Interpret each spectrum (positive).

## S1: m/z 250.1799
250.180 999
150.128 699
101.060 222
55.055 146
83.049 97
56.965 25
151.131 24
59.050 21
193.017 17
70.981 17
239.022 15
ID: Ion formula C15H24NO2+; adduct and structure open. Confidence 1.00. Elutes at 2.9 min.
Peaks:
  55.055 = C4H7+
  83.049 = C5H7O+
  101.060 = C5H9O2+
  150.128 = C10H16N+
  250.180 = precursor

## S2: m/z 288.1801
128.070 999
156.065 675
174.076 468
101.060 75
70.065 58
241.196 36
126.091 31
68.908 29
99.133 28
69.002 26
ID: Likely formula C14H25NO5 ([M+H]+, ion C14H26NO5+). Likely class: Carboxylic acids and derivatives. Confidence 0.90. Elutes at 2.8 min.
Peaks:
  70.065 = C4H8N+
  101.060 = C5H9O2+
  128.070 = C6H10NO2+
  156.065 = C7H10NO3+
  174.076 = C7H12NO4+

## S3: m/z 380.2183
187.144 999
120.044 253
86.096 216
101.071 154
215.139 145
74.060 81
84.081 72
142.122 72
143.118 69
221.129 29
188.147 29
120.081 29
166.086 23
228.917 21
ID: Likely formula C19H29N3O5 ([M+H]+, ion C19H30N3O5+). Likely class: Polypeptides. Confidence 0.98. Elutes at 2.8 min.
Possible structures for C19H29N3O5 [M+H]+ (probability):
  Thr-Ile-Phe, CCC(C)C(NC(=O)C(N)C(C)O)C(=O)NC(Cc1ccccc1)C(=O)O 0.44
  Thr-Leu-Phe, CC(C)CC(NC(=O)C(N)C(C)O)C(=O)NC(Cc1ccccc1)C(=O)O 0.07
  none of these 0.49
Peaks:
  74.060 = C3H8NO+
  84.081 = C5H10N+
  86.096 = C5H12N+
  101.071 = C4H9N2O+
  120.044 = C7H6NO+
  142.122 = C8H16NO+
  143.118 = C7H15N2O+
  187.144 = C9H19N2O2+
  215.139 = C10H19N2O3+

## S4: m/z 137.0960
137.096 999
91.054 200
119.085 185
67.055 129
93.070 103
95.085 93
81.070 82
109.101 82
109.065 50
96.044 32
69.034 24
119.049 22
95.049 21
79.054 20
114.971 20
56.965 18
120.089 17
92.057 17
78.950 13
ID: Ion formula C9H13O+; adduct and structure open. Confidence 1.00. Elutes at 2.8 min.
Peaks:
  67.055 = C5H7+
  69.034 = C4H5O+
  79.054 = C6H7+
  81.070 = C6H9+
  91.054 = C7H7+
  93.070 = C7H9+
  95.049 = C6H7O+
  95.085 = C7H11+
  109.065 = C7H9O+
  109.101 = C8H13+
  119.085 = C9H11+
  137.096 = precursor

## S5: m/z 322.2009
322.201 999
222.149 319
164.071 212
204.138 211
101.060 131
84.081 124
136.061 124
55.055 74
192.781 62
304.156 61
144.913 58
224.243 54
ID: Ion formula C18H28NO4+; adduct and structure open. Confidence 0.99. Elutes at 2.8 min.
Peaks:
  55.055 = C4H7+
  84.081 = C5H10N+
  101.060 = C5H9O2+
  164.071 = C9H10NO2+
  204.138 = C13H18NO+
  222.149 = C13H20NO2+
  322.201 = precursor

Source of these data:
Source: Mus musculus
Acquired on: Q Exactive
Material: stool
Strain: C57BL/6N
Latitude and longitude as deposited: 42.06 N, 87.67 W
Method: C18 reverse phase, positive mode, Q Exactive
Sleep: sleep deprivation
Treatment: MV
Extract: methanol-water (1:1)
Time: necropsy
Dataset: ONR Primary - Stool
